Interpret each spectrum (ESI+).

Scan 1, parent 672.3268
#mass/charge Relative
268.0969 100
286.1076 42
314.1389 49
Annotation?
No confident match or formula. Elutes at 474 s.

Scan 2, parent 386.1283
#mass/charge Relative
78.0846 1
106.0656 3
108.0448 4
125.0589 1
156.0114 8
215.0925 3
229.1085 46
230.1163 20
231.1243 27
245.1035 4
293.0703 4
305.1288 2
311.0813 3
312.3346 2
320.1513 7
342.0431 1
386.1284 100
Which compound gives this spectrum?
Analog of Sulfapyrazole (Cc1cc(NS(=O)(=O)c2ccc(N)cc2)n(-c2ccccc2)n1); mass difference +57.0215, +C2H3NO. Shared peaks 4, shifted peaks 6. That gives C18H19N5O3S ([M+H]+). Treat the relationship as a lead only. Elutes at 450 s.
Fragment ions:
106.0656 = C7H8N+
108.0448 = C6H6NO+
156.0114 = C6H6NO2S+
215.0925 = C11H11N4O+
229.1085 = C12H13N4O+
230.1163 = C12H14N4O+•
231.1243 = C12H15N4O+
293.0703 = C12H13N4O3S+ (C6H7N lost)
386.1284 = C18H20N5O3S+ precursor

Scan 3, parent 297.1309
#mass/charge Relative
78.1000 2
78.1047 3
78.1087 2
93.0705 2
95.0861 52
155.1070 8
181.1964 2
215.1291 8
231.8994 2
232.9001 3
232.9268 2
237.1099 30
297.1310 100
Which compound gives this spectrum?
Likely formula C13H22O6 ([M+Na]+, ion C13H22NaO6+). Class: Carboxylic acids and derivatives. (p = 0.98). Elutes at 429 s.
Chance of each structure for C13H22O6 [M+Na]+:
0.04 4,7-diacetyloxyheptyl acetate, CC(=O)OCCCC(CCCOC(C)=O)OC(C)=O
0.04 2,2-bis(acetyloxymethyl)pentyl acetate, CCCC(COC(C)=O)(COC(C)=O)COC(C)=O
0.04 (3,5-diacetyloxy-2,4-dimethylpentyl) acetate, CC(=O)OCC(C)C(OC(C)=O)C(C)COC(C)=O
0.03 CCCCC(OC(C)=O)C(COC(C)=O)OC(C)=O (in silico)
0.85 something else
Fragment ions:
95.0861 = C7H11+
155.1070 = C9H15O2+
215.1291 = C11H19O4+ (C2H3NaO2 lost)
237.1099 = C11H18NaO4+ (C2H4O2 lost)
297.1310 = C13H22NaO6+ precursor

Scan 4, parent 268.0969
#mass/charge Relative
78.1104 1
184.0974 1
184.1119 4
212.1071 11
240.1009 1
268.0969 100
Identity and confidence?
Ion formula C16H14NO3+; adduct and structure open. Class: Coumarins and derivatives. (p = 1.00). Elutes at 510 s.
Chance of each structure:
0.30 Coumarin 343, O=C(O)c1cc2cc3c4c(c2oc1=O)CCCN4CCC3 as [M+H-H2O]+
0.04 Cc1cc(=O)oc2c1c(=O)n1c3c(cccc23)CCC1 as [M+H]+
0.66 something else
Fragment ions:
184.1119 = C13H14N+ (C3O3 lost)
212.1071 = C14H14NO+ (C2O2 lost)
268.0969 = C16H14NO3+ precursor

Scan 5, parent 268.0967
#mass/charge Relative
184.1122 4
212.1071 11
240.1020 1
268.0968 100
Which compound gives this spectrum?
Ion formula C16H14NO3+; adduct and structure open. Class: Coumarins and derivatives. (p = 1.00). Elutes at 484 s.
Chance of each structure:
0.30 Coumarin 343, O=C(O)c1cc2cc3c4c(c2oc1=O)CCCN4CCC3 as [M+H-H2O]+
0.04 Cc1cc(=O)oc2c1c(=O)n1c3c(cccc23)CCC1 as [M+H]+
0.66 something else
Fragment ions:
184.1122 = C13H14N+ (C3O3 lost)
212.1071 = C14H14NO+ (C2O2 lost)
240.1020 = C15H14NO2+ (CO lost)
268.0968 = C16H14NO3+ precursor

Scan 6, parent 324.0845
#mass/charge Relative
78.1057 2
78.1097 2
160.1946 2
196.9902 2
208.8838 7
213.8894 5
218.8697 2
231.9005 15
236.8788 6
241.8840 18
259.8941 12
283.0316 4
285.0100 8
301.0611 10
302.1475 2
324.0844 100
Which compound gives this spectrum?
Unassigned. Elutes at 436 s.

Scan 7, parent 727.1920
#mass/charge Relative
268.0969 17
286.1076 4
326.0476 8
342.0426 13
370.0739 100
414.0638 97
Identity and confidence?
C22H40N4O21P+ fits the precursor and fragments; [M+H]+ of C22H39N4O21P. Structure not assigned. Elutes at 460 s.
Fragment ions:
268.0969 = C16H14NO3+

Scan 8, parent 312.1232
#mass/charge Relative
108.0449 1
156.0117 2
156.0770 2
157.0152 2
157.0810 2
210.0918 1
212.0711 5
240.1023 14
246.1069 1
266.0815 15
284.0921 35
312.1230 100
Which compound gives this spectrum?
Likely formula C18H17NO4 ([M+H]+, ion C18H18NO4+). (p = 0.94). Elutes at 418 s.
Fragment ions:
210.0918 = C14H12NO+
212.0711 = C13H10NO2+
240.1023 = C15H14NO2+ (C3H4O2 lost)
266.0815 = C16H12NO3+ (C2H6O lost)
284.0921 = C16H14NO4+ (C2H4 lost)
312.1230 = C18H18NO4+ precursor

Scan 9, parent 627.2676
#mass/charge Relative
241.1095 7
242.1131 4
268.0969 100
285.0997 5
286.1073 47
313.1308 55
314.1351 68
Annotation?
Ion formula C36H39N2O8+; adduct and structure open. Class: Coumarins and derivatives. (p = 0.99). Elutes at 460 s.
Fragment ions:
268.0969 = C16H14NO3+
286.1073 = C16H16NO4+
313.1308 = C18H19NO4+•

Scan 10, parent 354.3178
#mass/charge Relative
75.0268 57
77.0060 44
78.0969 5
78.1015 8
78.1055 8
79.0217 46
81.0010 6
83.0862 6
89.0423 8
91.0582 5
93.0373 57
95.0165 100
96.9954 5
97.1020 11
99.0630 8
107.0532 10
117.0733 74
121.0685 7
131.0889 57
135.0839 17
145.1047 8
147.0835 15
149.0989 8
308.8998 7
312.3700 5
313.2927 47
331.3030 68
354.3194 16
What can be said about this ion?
No annotation. Elutes at 492 s.

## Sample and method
Acquired on: Q Exactive
Sample: run type: pooled QC
Project: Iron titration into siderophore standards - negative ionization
